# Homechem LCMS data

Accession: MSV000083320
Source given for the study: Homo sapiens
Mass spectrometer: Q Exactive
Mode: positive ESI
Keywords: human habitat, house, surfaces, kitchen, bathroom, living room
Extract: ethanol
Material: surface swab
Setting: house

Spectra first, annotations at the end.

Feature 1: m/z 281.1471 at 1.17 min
+++ [over 33%] | 281.147 [C12H22N2NaO4+ precursor]
++ [8 to 33%] | 153.100 [C6H14N2NaO+]
+ [up to 8%] | 81.070 [C6H9+], 99.044 [C5H7O2+], 109.065 [C7H9O+], 121.065 [C8H9O+], 137.096 [C9H13O+], 147.080 [C10H11O+], 165.055 [C9H9O3+], 177.091 [C11H13O2+]
Feature 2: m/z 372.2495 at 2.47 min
+++ [over 33%] | 114.091 [C6H12NO+], 227.175 [C12H23N2O2+]
++ [8 to 33%] | 228.159 [C12H22NO3+], 354.238 [C18H32N3O4+], 372.250 [C18H34N3O5+ precursor]
+ [up to 8%] | 89.060, 96.081 [C6H10N+], 131.118 [C6H15N2O+], 223.144, 244.202
Feature 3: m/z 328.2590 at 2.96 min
+++ [over 33%] | 114.091 [C6H12NO+]
++ [8 to 33%] | 133.065 [C9H9O+], 137.060 [C8H9O2+], 138.063, 163.075 [C10H11O2+], 164.079, 227.175 [C12H23N2O2+], 328.259 [C17H34N3O3+ precursor]
+ [up to 8%] | 131.118 [C6H15N2O+], 134.068
Feature 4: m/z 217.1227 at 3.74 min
+++ [over 33%] | 123.080
++ [8 to 33%] | 95.085 [C7H11+], 121.028 [C7H5O2+], 217.122 [C14H17O2+ precursor]
+ [up to 8%] | 107.049, 108.057, 121.064, 157.101, 199.112, 202.099
Feature 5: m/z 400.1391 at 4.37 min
+++ [over 33%] | 148.039 [C8H6NO2+], 149.023 [C8H5O3+], 234.112 [C13H16NO3+], 400.139 [C21H22NO7+ precursor]
++ [8 to 33%] | 166.050 [C8H8NO3+], 235.096 [C13H15O4+], 382.128 [C21H20NO6+]
+ [up to 8%] | 123.080, 130.029, 216.102 [C13H14NO2+]
Feature 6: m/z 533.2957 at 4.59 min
+++ [over 33%] | 83.086 [C6H11+], 97.101 [C7H13+], 107.086 [C8H11+], 111.080 [C7H11O+], 125.096, 143.070 [C7H11O3+], 175.096 [C8H15O4+], 189.112 [C9H17O4+], 213.112 [C11H17O4+], 227.128 [C12H19O4+]
Feature 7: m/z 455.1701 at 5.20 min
+++ [over 33%] | 149.023 [C8H5O3+], 203.070 [C12H11O3+], 235.096 [C13H15O4+], 401.123 [C21H21O8+]
++ [8 to 33%] | 185.060 [C12H9O2+], 289.143 [C17H21O4+], 297.039 [C16H9O6+]
+ [up to 8%] | 132.021, 269.044 [C15H9O5+], 385.128 [C21H21O7+]
Feature 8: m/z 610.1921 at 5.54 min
+++ [over 33%] | 149.023 [C8H5O3+], 193.049 [C10H9O4+]
++ [8 to 33%] | 235.096 [C13H15O4+], 401.121 [C21H21O8+], 427.138 [C23H23O8+], 575.153 [C31H27O11+]
+ [up to 8%] | 199.075 [C13H11O2+], 297.039 [C16H9O6+], 341.066 [C18H13O7+], 359.075 [C18H15O8+]
Feature 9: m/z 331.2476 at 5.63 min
+++ [over 33%] | 97.101 [C7H13+], 125.096, 143.107 [C8H15O2+]
++ [8 to 33%] | 79.054 [C6H7+], 81.070 [C6H9+], 83.086 [C6H11+], 107.086 [C8H11+], 267.196
+ [up to 8%] | 171.138, 189.149
Feature 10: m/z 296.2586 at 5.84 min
+++ [over 33%] | 81.070 [C6H9+], 95.086 [C7H11+], 121.101 [C9H13+], 141.127 [C9H17O+], 153.127 [C10H17O+], 183.138 [C11H19O2+], 279.232 [C18H31O2+]
++ [8 to 33%] | 93.070 [C7H9+], 123.117 [C9H15+], 135.117 [C10H15+]
Feature 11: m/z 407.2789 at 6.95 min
+++ [over 33%] | 149.023 [C8H5O3+]
++ [8 to 33%] | 81.070 [C6H9+], 95.086 [C7H11+], 97.064 [C6H9O+], 407.276 [C24H39O5+ precursor]
+ [up to 8%] | 97.101 [C7H13+], 109.101 [C8H13+], 161.133 [C12H17+], 189.162, 348.228
Feature 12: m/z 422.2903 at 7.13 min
+++ [over 33%] | 109.101 [C8H13+], 127.112 [C8H15O+], 149.023 [C8H5O3+]
++ [8 to 33%] | 83.086 [C6H11+], 85.101 [C6H13+], 89.060
+ [up to 8%] | 87.044 [C4H7O2+], 195.123 [C8H19O5+], 273.317, 377.322
Feature 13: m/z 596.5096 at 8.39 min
+++ [over 33%] | 89.060, 133.086
++ [8 to 33%] | 85.101 [C6H13+], 177.112, 327.202 [C14H31O8+], 579.481 [C32H67O8+]
+ [up to 8%] | 83.085 [C6H11+], 87.044 [C4H7O2+], 97.101 [C7H13+], 341.343

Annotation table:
1 (281.1471): Likely formula C12H22N2O4 ([M+Na]+, ion C12H22N2NaO4+).
Possible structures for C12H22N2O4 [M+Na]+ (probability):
0.04 CC(=O)NCCCCNC(=O)CCCCC(=O)O (in silico)
0.03 CC(=O)NCCCCNC(=O)CC(C)CC(=O)O (in silico)
0.03 CC(=O)NCCCCNC(=O)CCC(C)C(=O)O (in silico)
0.90 other
2 (372.2495): Tentative composition C18H34N3O5+.
3 (328.2590): Likely formula C17H33N3O3 ([M+H]+, ion C17H34N3O3+).
4 (217.1227): Composition C14H17O2+; not identified further.
5 (400.1391): Likely formula C21H21NO7 ([M+H]+, ion C21H22NO7+). (p = 0.86)
6 (533.2957): Precursor ion composition C26H45O11+; no structure assigned.
7 (455.1701): Tentative composition C25H27O8+.
8 (610.1921): Likely formula C31H28O12 ([M+NH4]+, ion C31H32NO12+). (p = 0.94)
9 (331.2476): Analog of Dibutyl nonanedioate (CCCCOC(=O)CCCCCCCC(=O)OCCCC); mass difference +30.0106, +CH2O. (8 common, 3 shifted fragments) Likely C18H34O5, observed as [M+H]+. The scaffold is a hypothesis.
10 (296.2586): Composition C18H34NO2+; not identified further. (p = 1.00)
11 (407.2789): Tentative composition C24H39O5+.
12 (422.2903): Tentative composition C24H40NO5+.
13 (596.5096): Likely formula C32H66O8 ([M+NH4]+, ion C32H70NO8+). Class: Organooxygen compounds. (p = 0.94).
Possible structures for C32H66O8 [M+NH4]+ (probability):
0.51 CCCCCCCCCCCCCCCCCCOCCOCCOCCOCCOCCOCCOCCO
0.49 other
